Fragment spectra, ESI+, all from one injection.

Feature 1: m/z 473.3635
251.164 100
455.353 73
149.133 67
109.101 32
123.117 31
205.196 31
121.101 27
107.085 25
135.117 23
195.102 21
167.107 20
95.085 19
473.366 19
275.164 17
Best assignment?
Likely formula C30H48O4 ([M+H]+, ion C30H49O4+). Confidence 0.85. RT 340 s.
Peak assignments: 473.366 C30H49O4+ precursor | 455.353 C30H47O3+ loss of H2O | 275.164 C17H23O3+ | 251.164 C15H23O3+ | 205.196 C15H25+ | 195.102 C11H15O3+ | 167.107 C10H15O2+ | 149.133 C11H17+ | 135.117 C10H15+ | 123.117 C9H15+ | 121.101 C9H13+ | 109.101 C8H13+ | 107.085 C8H11+ | 95.085 C7H11+

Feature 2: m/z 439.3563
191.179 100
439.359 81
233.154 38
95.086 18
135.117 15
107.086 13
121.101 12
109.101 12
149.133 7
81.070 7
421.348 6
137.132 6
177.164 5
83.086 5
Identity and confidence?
The ion is C30H47O2+. Likely class: Prenol lipids. Confidence 1.00. RT 359 s.
Peak assignments: 439.359 C30H47O2+ precursor | 421.348 C30H45O+ loss of H2O | 233.154 C15H21O2+ | 191.179 C14H23+ | 177.164 C13H21+ | 149.133 C11H17+ | 137.132 C10H17+ | 135.117 C10H15+ | 121.101 C9H13+ | 109.101 C8H13+ | 107.086 C8H11+ | 95.086 C7H11+ | 83.086 C6H11+ | 81.070 C6H9+

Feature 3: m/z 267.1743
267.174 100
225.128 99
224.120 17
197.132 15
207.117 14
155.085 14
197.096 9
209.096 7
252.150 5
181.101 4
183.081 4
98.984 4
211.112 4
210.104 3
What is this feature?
The ion is C19H23O+. Confidence 1.00. RT 323 s.
Peak assignments: 267.174 C19H23O+ precursor | 225.128 C16H17O+ loss of C3H6 | 209.096 C15H13O+ loss of C4H10 | 207.117 C16H15+ loss of C3H8O | 197.132 C15H17+ loss of C4H6O | 197.096 C14H13O+ loss of C5H10 | 183.081 C13H11O+ loss of C6H12 | 181.101 C14H13+ loss of C5H10O | 155.085 C12H11+

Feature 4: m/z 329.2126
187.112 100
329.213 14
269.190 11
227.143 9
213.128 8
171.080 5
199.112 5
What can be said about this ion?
Likely formula C21H28O3 ([M+H]+, ion C21H29O3+). Likely class: Prenol lipids. Confidence 0.99. RT 326 s.
Candidates for C21H28O3 [M+H]+, with the chance of each: 0.49 methyl 7-oxodehydroabietate, COC(=O)C1(C)CCCC2(C)c3ccc(C(C)C)cc3C(=O)CC12 | 0.14 COC(=O)C1(C)CCCC2(C)c3cc(O)c(C(C)C)cc3C=CC12 | 0.06 C=C(C)c1cc(O)cc2c1CCC1C(C)(C(=O)OC)CCCC21C | 0.31 other
Peak assignments: 329.213 C21H29O3+ precursor | 269.190 C19H25O+ loss of C2H4O2 | 227.143 C16H19O+ | 213.128 C15H17O+ | 199.112 C14H15O+ | 187.112 C13H15O+ | 171.080 C12H11O+

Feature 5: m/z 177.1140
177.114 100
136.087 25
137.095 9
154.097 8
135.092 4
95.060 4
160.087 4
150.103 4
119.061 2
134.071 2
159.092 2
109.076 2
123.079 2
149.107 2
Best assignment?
The ion is C9H13N4+. Confidence 1.00. RT 461 s.
Peak assignments: 177.114 C9H13N4+ precursor | 160.087 C9H10N3+ loss of NH3 | 150.103 C8H12N3+ loss of HCN | 136.087 C7H10N3+ loss of C2H3N | 135.092 C8H11N2+ loss of CH2N2 | 134.071 C7H8N3+ loss of C2H5N | 119.061 C7H7N2+ loss of C2H6N2 | 109.076 C6H9N2+ loss of C3H4N2 | 95.060 C5H7N2+ loss of C4H6N2

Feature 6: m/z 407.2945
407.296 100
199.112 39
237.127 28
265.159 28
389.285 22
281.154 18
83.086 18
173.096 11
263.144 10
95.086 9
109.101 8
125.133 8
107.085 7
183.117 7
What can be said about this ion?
The ion is C28H39O2+. Confidence 0.97. RT 339 s.
Peak assignments: 407.296 C28H39O2+ precursor | 389.285 C28H37O+ loss of H2O | 281.154 C19H21O2+ | 265.159 C19H21O+ | 263.144 C19H19O+ | 237.127 C17H17O+ | 199.112 C14H15O+ | 183.117 C14H15+ | 173.096 C12H13O+ | 125.133 C9H17+ | 109.101 C8H13+ | 107.085 C8H11+ | 95.086 C7H11+ | 83.086 C6H11+

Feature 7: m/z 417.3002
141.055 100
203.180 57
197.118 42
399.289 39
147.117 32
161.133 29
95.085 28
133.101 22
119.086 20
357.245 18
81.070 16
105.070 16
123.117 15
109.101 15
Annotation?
The ion is C26H41O4+. Confidence 0.99. RT 325 s.
Peak assignments: 399.289 C26H39O3+ loss of H2O | 357.245 C23H33O3+ loss of C3H8O | 203.180 C15H23+ | 197.118 C11H17O3+ | 161.133 C12H17+ | 147.117 C11H15+ | 141.055 C7H9O3+ | 133.101 C10H13+ | 123.117 C9H15+ | 119.086 C9H11+ | 109.101 C8H13+ | 105.070 C8H9+ | 95.085 C7H11+ | 81.070 C6H9+

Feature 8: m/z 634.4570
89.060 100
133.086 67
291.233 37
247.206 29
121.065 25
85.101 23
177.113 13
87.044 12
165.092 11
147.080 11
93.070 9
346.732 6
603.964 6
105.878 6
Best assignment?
[M+NH4]+ of C33H60O10. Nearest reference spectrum Nonoxynol-9, CCCCCCCCCc1ccc(OCCOCCOCCOCCOCCOCCOCCOCCOCCO)cc1; the fit is partial, so an isomer is as likely. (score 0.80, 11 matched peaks). RT 321 s.
Peak assignments: 291.233 C19H31O2+ | 247.206 C17H27O+ | 177.113 C8H17O4+ | 165.092 C10H13O2+ | 147.080 C10H11O+ | 133.086 C6H13O3+ | 121.065 C8H9O+ | 93.070 C7H9+ | 89.060 C4H9O2+ | 87.044 C4H7O2+ | 85.101 C6H13+

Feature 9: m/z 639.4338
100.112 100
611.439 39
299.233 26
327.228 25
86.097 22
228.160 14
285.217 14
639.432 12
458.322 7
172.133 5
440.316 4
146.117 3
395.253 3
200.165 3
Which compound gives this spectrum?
Likely formula C33H58N4O8 ([M+H]+, ion C33H59N4O8+). Likely class: Peptidomimetics. Confidence 1.00. RT 332 s.
Candidates for C33H58N4O8 [M+H]+, with the chance of each: 0.30 Sporidesmolide-I, CC(C)CC1N=C(O)C(C(C)C)N=C(O)C(C(C)C)OC(=O)C(CC(C)C)N(C)C(=O)C(C(C)C)N=C(O)C(C(C)C)OC1=O | 0.15 CC(C)CC1NC(=O)C(C(C)C)NC(=O)CC(C)COC(=O)C(CC(C)C)N(C)C(=O)C(C(C)C)NC(=O)C(C(C)C)OC1=O | 0.55 other
Peak assignments: 639.432 C33H59N4O8+ precursor | 611.439 C32H59N4O7+ loss of CO | 440.316 C23H42N3O5+ | 299.233 C16H31N2O3+ | 285.217 C15H29N2O3+ | 228.160 C12H22NO3+ | 172.133 C9H18NO2+ | 100.112 C6H14N+ | 86.097 C5H12N+

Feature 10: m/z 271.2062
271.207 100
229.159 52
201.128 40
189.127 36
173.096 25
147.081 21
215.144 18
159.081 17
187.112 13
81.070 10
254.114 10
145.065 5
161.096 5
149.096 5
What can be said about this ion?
The ion is C19H27O+. Likely class: Prenol lipids. Confidence 1.00. RT 307 s.
Candidates for C19H26O [M+H]+, with the chance of each: 0.07 C=C1CCCC2(C)c3ccc(C(C)C)c(O)c3CCC12 | 0.03 C=C1CCCC2(C)c3cc(O)c(C(C)C)cc3CCC12 (in silico) | 0.90 other
Peak assignments: 271.207 C19H27O+ precursor | 229.159 C16H21O+ loss of C3H6 | 215.144 C15H19O+ loss of C4H8 | 201.128 C14H17O+ loss of C5H10 | 189.127 C13H17O+ loss of C6H10 | 187.112 C13H15O+ loss of C6H12 | 173.096 C12H13O+ loss of C7H14 | 161.096 C11H13O+ | 159.081 C11H11O+ | 149.096 C10H13O+ | 147.081 C10H11O+ | 145.065 C10H9O+ | 81.070 C6H9+

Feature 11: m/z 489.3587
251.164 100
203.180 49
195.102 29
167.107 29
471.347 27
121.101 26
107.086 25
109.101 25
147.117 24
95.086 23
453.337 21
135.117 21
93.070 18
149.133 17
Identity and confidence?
The ion is C30H49O5+. Confidence 1.00. RT 321 s.
Peak assignments: 471.347 C30H47O4+ loss of H2O | 453.337 C30H45O3+ loss of 2 H2O | 251.164 C15H23O3+ | 203.180 C15H23+ | 195.102 C11H15O3+ | 167.107 C10H15O2+ | 149.133 C11H17+ | 147.117 C11H15+ | 135.117 C10H15+ | 121.101 C9H13+ | 109.101 C8H13+ | 107.086 C8H11+ | 95.086 C7H11+ | 93.070 C7H9+

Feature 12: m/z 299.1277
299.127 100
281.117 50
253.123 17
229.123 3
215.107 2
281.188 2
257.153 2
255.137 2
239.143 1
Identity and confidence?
Likely formula C18H18O4 ([M+H]+, ion C18H19O4+). Confidence 0.70. RT 307 s.
Candidates for C18H18O4 [M+H]+, with the chance of each: 0.09 Cc1ccc2c(c1O)C(=O)CC1C3=C(CCC21C)C(=O)OC3 | 0.07 CC1=COC2c3ccc4c(c3C(=O)C(=O)C12)CCCC4(C)O | 0.03 Cc1c2c(cc3c1C(C)(C)C(=O)O3)C=C(C(C)C)C(=O)C2=O | 0.81 other
Peak assignments: 299.127 C18H19O4+ precursor | 281.117 C18H17O3+ loss of H2O | 253.123 C17H17O2+ loss of CH2O2 | 229.123 C15H17O2+ loss of C3H2O2 | 215.107 C14H15O2+ loss of C4H4O2

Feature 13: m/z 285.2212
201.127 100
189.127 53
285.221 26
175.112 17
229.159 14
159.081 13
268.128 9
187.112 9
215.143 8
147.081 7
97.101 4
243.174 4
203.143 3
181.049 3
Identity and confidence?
The ion is C20H29O+. Likely class: Prenol lipids. Confidence 1.00. RT 315 s.
Peak assignments: 285.221 C20H29O+ precursor | 243.174 C17H23O+ loss of C3H6 | 229.159 C16H21O+ loss of C4H8 | 215.143 C15H19O+ loss of C5H10 | 201.127 C14H17O+ loss of C6H12 | 189.127 C13H17O+ loss of C7H12 | 187.112 C13H15O+ loss of C7H14 | 175.112 C12H15O+ | 159.081 C11H11O+ | 147.081 C10H11O+ | 97.101 C7H13+

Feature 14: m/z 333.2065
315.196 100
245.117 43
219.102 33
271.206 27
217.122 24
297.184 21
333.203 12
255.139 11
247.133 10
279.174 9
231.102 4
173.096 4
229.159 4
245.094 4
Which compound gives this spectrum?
The ion is C20H29O4+. Confidence 1.00. RT 313 s.
Peak assignments: 333.203 C20H29O4+ precursor | 315.196 C20H27O3+ loss of H2O | 297.184 C20H25O2+ loss of 2 H2O | 279.174 C20H23O+ loss of 3 H2O | 271.206 C19H27O+ loss of CH2O3 | 255.139 C17H19O2+ loss of C3H10O2 | 247.133 C15H19O3+ loss of C5H10O | 245.117 C15H17O3+ loss of C5H12O | 231.102 C14H15O3+ | 219.102 C13H15O3+ | 217.122 C14H17O2+ | 173.096 C12H13O+

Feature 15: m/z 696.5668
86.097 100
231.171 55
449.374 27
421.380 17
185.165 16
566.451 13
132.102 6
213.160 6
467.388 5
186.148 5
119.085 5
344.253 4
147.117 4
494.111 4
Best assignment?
Likely formula C38H70N4O6 ([M+NH4]+, ion C38H74N5O6+). Confidence 0.91. RT 360 s.
Peak assignments: 467.388 C27H51N2O4+ | 421.380 C26H49N2O2+ | 344.253 C17H34N3O4+ | 231.171 C11H23N2O3+ | 213.160 C11H21N2O2+ | 186.148 C10H20NO2+ | 185.165 C10H21N2O+ | 132.102 C6H14NO2+ | 119.085 C9H11+ | 86.097 C5H12N+

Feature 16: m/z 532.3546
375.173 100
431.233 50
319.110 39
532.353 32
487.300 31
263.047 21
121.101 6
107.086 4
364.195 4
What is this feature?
Unknown. RT 351 s.

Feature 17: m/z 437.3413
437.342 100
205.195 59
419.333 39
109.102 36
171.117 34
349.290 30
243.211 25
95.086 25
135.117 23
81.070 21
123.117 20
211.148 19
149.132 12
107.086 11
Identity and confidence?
The ion is C30H45O2+. Confidence 0.99. RT 364 s.
Peak assignments: 437.342 C30H45O2+ precursor | 419.333 C30H43O+ loss of H2O | 349.290 C26H37+ loss of C4H8O2 | 243.211 C18H27+ | 211.148 C16H19+ | 205.195 C15H25+ | 171.117 C13H15+ | 149.132 C11H17+ | 135.117 C10H15+ | 123.117 C9H15+ | 109.102 C8H13+ | 107.086 C8H11+ | 95.086 C7H11+ | 81.070 C6H9+

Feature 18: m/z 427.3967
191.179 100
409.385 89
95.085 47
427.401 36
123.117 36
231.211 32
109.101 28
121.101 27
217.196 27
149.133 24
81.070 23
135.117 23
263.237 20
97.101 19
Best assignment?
Likely formula C30H50O ([M+H]+, ion C30H51O+). Confidence 0.97. RT 369 s.
Peak assignments: 409.385 C30H49+ loss of H2O | 263.237 C18H31O+ | 231.211 C17H27+ | 217.196 C16H25+ | 191.179 C14H23+ | 149.133 C11H17+ | 135.117 C10H15+ | 123.117 C9H15+ | 121.101 C9H13+ | 109.101 C8H13+ | 97.101 C7H13+ | 95.085 C7H11+ | 81.070 C6H9+

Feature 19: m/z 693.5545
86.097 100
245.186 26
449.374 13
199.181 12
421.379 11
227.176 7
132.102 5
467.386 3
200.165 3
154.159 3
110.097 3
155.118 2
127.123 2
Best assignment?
Likely formula C39H72N4O6 ([M+H]+, ion C39H73N4O6+). Likely class: Peptidomimetics. Confidence 0.94. RT 362 s.
Peak assignments: 245.186 C12H25N2O3+ | 227.176 C12H23N2O2+ | 199.181 C11H23N2O+ | 132.102 C6H14NO2+ | 86.097 C5H12N+

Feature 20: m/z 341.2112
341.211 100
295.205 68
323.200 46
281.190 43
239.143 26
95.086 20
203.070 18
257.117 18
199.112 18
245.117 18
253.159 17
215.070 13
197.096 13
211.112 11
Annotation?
The ion is C22H29O3+. Confidence 0.97. RT 310 s.
Peak assignments: 341.211 C22H29O3+ precursor | 323.200 C22H27O2+ loss of H2O | 295.205 C21H27O+ loss of CH2O2 | 281.190 C20H25O+ loss of C2H4O2 | 257.117 C16H17O3+ loss of C6H12 | 253.159 C18H21O+ loss of C4H8O2 | 245.117 C15H17O3+ loss of C7H12 | 239.143 C17H19O+ | 215.070 C13H11O3+ | 211.112 C15H15O+ | 203.070 C12H11O3+ | 199.112 C14H15O+ | 197.096 C14H13O+ | 95.086 C7H11+

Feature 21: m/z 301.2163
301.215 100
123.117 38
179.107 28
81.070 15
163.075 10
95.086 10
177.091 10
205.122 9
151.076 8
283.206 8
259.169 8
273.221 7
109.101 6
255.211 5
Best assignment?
The ion is C20H29O2+. Likely class: Prenol lipids. Confidence 1.00. RT 341 s.
Peak assignments: 301.215 C20H29O2+ precursor | 283.206 C20H27O+ loss of H2O | 273.221 C19H29O+ loss of CO | 259.169 C17H23O2+ loss of C3H6 | 255.211 C19H27+ loss of CH2O2 | 205.122 C13H17O2+ loss of C7H12 | 179.107 C11H15O2+ | 177.091 C11H13O2+ | 163.075 C10H11O2+ | 151.076 C9H11O2+ | 123.117 C9H15+ | 109.101 C8H13+ | 95.086 C7H11+ | 81.070 C6H9+

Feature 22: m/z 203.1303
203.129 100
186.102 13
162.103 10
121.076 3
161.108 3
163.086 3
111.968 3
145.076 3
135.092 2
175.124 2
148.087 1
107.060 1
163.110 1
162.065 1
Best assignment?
Tentative composition C11H15N4+. Confidence 0.84. RT 462 s.
Peak assignments: 203.129 C11H15N4+ precursor | 186.102 C11H12N3+ loss of NH3 | 162.103 C9H12N3+ loss of C2H3N | 161.108 C10H13N2+ loss of CH2N2 | 148.087 C8H10N3+ loss of C3H5N | 145.076 C9H9N2+ loss of C2H6N2 | 135.092 C8H11N2+ loss of C3H4N2 | 121.076 C7H9N2+ loss of C4H6N2 | 107.060 C6H7N2+ loss of C5H8N2

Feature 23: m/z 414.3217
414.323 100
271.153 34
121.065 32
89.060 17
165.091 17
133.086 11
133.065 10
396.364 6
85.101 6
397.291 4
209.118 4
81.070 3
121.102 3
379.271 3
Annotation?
The ion is C23H44NO5+. Confidence 1.00. RT 324 s.
Peak assignments: 414.323 C23H44NO5+ precursor | 397.291 C23H41O5+ loss of NH3 | 271.153 C14H23O5+ | 209.118 C12H17O3+ | 165.091 C10H13O2+ | 133.065 C9H9O+ | 121.102 C9H13+ | 121.065 C8H9O+ | 85.101 C6H13+ | 81.070 C6H9+

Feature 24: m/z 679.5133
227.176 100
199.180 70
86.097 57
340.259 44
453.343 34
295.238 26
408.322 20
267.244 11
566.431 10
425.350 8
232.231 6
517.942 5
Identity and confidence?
Likely formula C36H66N6O6 ([M+H]+, ion C36H67N6O6+). Likely class: Carboxylic acids and derivatives. Confidence 0.96. RT 322 s.
Candidates for C36H66N6O6 [M+H]+, with the chance of each: 0.30 CC(C)CC1NC(=O)C(CC(C)C)NC(=O)C(CC(C)C)NC(=O)C(CC(C)C)NC(=O)C(CC(C)C)NC(=O)C(CC(C)C)NC1=O | 0.70 other
Peak assignments: 267.244 C16H31N2O+ | 227.176 C12H23N2O2+ | 199.180 C11H23N2O+ | 86.097 C5H12N+

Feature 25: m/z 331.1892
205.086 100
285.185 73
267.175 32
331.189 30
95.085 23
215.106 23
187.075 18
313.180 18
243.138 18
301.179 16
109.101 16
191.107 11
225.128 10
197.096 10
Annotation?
The ion is C20H27O4+. Confidence 0.94. RT 301 s.
Peak assignments: 331.189 C20H27O4+ precursor | 313.180 C20H25O3+ loss of H2O | 301.179 C19H25O3+ loss of CH2O | 285.185 C19H25O2+ loss of CH2O2 | 267.175 C19H23O+ loss of CH2O2 + H2O | 243.138 C16H19O2+ loss of C4H8O2 | 225.128 C16H17O+ | 215.106 C14H15O2+ | 205.086 C12H13O3+ | 197.096 C14H13O+ | 191.107 C12H15O2+ | 187.075 C12H11O2+ | 109.101 C8H13+ | 95.085 C7H11+

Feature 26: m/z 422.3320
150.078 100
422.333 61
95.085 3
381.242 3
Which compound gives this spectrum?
The ion is C26H40N5+. Confidence 1.00. RT 311 s.
Candidates for C26H40N5 [M]+, with the chance of each: 0.04 agelasine D, C=C1CCC2C(C)(C)CCCC2(C)C1CCC(C)=CCn1c[n+](C)c2ncnc(N)c21 | 0.03 CC(=CCn1c[n+](C)c2ncnc(N)c21)CCC1(C)C(C)CCC2(C)C(C)C=CCC21 | 0.03 CC(=CCn1c[n+](C)c2c(N)ncnc21)CCC1(C)C(C)CCC2(C)C(C)=CCCC21 | 0.90 other
Peak assignments: 422.333 C26H40N5+ precursor | 150.078 C6H8N5+

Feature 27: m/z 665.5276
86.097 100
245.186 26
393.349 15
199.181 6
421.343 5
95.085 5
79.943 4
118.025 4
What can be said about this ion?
Likely formula C37H68N4O6 ([M+H]+, ion C37H69N4O6+). Confidence 0.92. RT 350 s.
Peak assignments: 393.349 C24H45N2O2+ | 245.186 C12H25N2O3+ | 199.181 C11H23N2O+ | 95.085 C7H11+ | 86.097 C5H12N+

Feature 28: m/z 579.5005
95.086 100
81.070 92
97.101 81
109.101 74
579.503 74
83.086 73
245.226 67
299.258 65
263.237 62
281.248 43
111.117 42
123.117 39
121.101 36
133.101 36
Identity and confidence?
The ion is C36H67O5+. Another ion of the same compound would help confirm this. Confidence 0.93. RT 379 s.
Peak assignments: 579.503 C36H67O5+ precursor | 299.258 C18H35O3+ | 281.248 C18H33O2+ | 263.237 C18H31O+ | 245.226 C18H29+ | 133.101 C10H13+ | 123.117 C9H15+ | 121.101 C9H13+ | 111.117 C8H15+ | 109.101 C8H13+ | 97.101 C7H13+ | 95.086 C7H11+ | 83.086 C6H11+ | 81.070 C6H9+

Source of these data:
Listed for the study as a whole: Pseudomonas, Bacillus, Melon
Mass spectrometer: Q Exactive
Study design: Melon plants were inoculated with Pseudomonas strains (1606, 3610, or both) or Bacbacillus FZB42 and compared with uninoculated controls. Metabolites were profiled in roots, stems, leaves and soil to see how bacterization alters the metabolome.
Material: soil
Treatment: Bacillus FZB42
Dataset: bacterized plants
